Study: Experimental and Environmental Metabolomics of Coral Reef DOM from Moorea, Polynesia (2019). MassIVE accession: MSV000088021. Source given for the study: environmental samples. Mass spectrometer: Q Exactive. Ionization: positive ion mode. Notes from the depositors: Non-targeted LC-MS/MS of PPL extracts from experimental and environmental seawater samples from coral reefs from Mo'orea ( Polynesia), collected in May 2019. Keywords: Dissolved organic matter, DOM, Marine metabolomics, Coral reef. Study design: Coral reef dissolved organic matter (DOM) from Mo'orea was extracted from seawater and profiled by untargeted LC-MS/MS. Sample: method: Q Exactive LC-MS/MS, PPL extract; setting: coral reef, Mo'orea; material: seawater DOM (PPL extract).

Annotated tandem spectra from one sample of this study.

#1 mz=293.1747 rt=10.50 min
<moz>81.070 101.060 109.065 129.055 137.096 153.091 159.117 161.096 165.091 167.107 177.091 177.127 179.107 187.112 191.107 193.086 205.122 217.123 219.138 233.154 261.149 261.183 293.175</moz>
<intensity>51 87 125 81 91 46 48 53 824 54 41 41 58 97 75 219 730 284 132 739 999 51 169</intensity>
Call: Ion formula C17H25O4+; adduct and structure open.
Fragment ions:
- 81.070 C6H9+
- 101.060 C5H9O2+ (loss of C12H16O2)
- 109.065 C7H9O+ (loss of C10H16O3)
- 129.055 C6H9O3+ (loss of C11H16O)
- 137.096 C9H13O+ (loss of C8H12O3)
- 153.091 C9H13O2+ (loss of C8H12O2)
- 159.117 C12H15+ (loss of C5H10O4)
- 161.096 C11H13O+ (loss of C6H12O3)
- 165.091 C10H13O2+ (loss of C7H12O2)
- 167.107 C10H15O2+ (loss of C7H10O2)
- 177.091 C11H13O2+ (loss of C6H12O2)
- 177.127 C12H17O+ (loss of C5H8O3)
- 179.107 C11H15O2+ (loss of C6H10O2)
- 187.112 C13H15O+ (loss of C4H10O3)
- 191.107 C12H15O2+ (loss of C5H10O2)
- 193.086 C11H13O3+ (loss of C6H12O)
- 205.122 C13H17O2+ (loss of C4H8O2)
- 217.123 C14H17O2+ (loss of C3H8O2)
- 219.138 C14H19O2+ (loss of C3H6O2)
- 233.154 C15H21O2+ (loss of C2H4O2)
- 261.149 C16H21O3+ (loss of CH4O)
- 293.175 C17H25O4+ precursor
Structure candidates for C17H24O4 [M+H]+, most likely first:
- 9% COC(=O)CCC(C)CCC1=C(C)C(=O)C(C)=C(C)C1=O
- 9% CC(=O)OCCC1(C)CCc2c(C)c(O)c(C)c(C)c2O1
- 5% COC(=O)CCC1(C)CCc2c(C)c(O)c(C)c(C)c2O1 (in silico)
- 4% COC(=O)CC1(C)CCc2c(C)c(OC)c(C)c(C)c2O1
- 4% COC(=O)CCC(C)=CCc1cc(O)c(C)c(C)c1OC
- 69% not listed

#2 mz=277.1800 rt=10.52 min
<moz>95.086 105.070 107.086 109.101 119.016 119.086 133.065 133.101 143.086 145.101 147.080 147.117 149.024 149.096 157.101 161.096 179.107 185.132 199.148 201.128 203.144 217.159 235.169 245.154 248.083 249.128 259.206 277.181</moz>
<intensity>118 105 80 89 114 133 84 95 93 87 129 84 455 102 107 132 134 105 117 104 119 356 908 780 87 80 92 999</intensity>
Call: Ion formula C17H25O3+; adduct and structure open.
Fragment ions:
- 95.086 C7H11+ (loss of C10H14O3)
- 105.070 C8H9+ (loss of C9H16O3)
- 107.086 C8H11+ (loss of C9H14O3)
- 109.101 C8H13+ (loss of C9H12O3)
- 119.086 C9H11+ (loss of C8H14O3)
- 133.065 C9H9O+ (loss of C8H16O2)
- 133.101 C10H13+ (loss of C7H12O3)
- 143.086 C11H11+ (loss of C6H14O3)
- 145.101 C11H13+ (loss of C6H12O3)
- 147.080 C10H11O+ (loss of C7H14O2)
- 147.117 C11H15+ (loss of C6H10O3)
- 149.024 C8H5O3+ (loss of C9H20)
- 149.096 C10H13O+ (loss of C7H12O2)
- 157.101 C12H13+ (loss of C5H12O3)
- 161.096 C11H13O+ (loss of C6H12O2)
- 179.107 C11H15O2+ (loss of C6H10O)
- 185.132 C14H17+ (loss of C3H8O3)
- 199.148 C15H19+ (loss of C2H6O3)
- 201.128 C14H17O+ (loss of C3H8O2)
- 203.144 C14H19O+ (loss of C3H6O2)
- 217.159 C15H21O+ (loss of C2H4O2)
- 235.169 C15H23O2+ (loss of C2H2O)
- 245.154 C16H21O2+ (loss of CH4O)
- 277.181 C17H25O3+ precursor

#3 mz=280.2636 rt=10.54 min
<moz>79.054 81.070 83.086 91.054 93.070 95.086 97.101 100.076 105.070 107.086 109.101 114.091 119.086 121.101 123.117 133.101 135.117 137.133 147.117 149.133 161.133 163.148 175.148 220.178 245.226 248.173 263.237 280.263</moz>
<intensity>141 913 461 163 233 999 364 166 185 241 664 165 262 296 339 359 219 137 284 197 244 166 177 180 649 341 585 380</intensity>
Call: Ion formula C18H34NO+; adduct and structure open. Class: Fatty Acyls.
Fragment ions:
- 79.054 C6H7+
- 81.070 C6H9+ (loss of C12H25NO)
- 83.086 C6H11+ (loss of C12H23NO)
- 91.054 C7H7+ (loss of C11H27NO)
- 93.070 C7H9+ (loss of C11H25NO)
- 95.086 C7H11+ (loss of C11H23NO)
- 97.101 C7H13+ (loss of C11H21NO)
- 100.076 C5H10NO+ (loss of C13H24)
- 105.070 C8H9+ (loss of C10H25NO)
- 107.086 C8H11+ (loss of C10H23NO)
- 109.101 C8H13+ (loss of C10H21NO)
- 114.091 C6H12NO+ (loss of C12H22)
- 119.086 C9H11+ (loss of C9H23NO)
- 121.101 C9H13+ (loss of C9H21NO)
- 123.117 C9H15+ (loss of C9H19NO)
- 133.101 C10H13+ (loss of C8H21NO)
- 135.117 C10H15+ (loss of C8H19NO)
- 137.133 C10H17+ (loss of C8H17NO)
- 147.117 C11H15+ (loss of C7H19NO)
- 149.133 C11H17+ (loss of C7H17NO)
- 163.148 C12H19+ (loss of C6H15NO)
- 245.226 C18H29+ (loss of H2O + NH3)
- 263.237 C18H31O+ (loss of NH3)
- 280.263 C18H34NO+ precursor
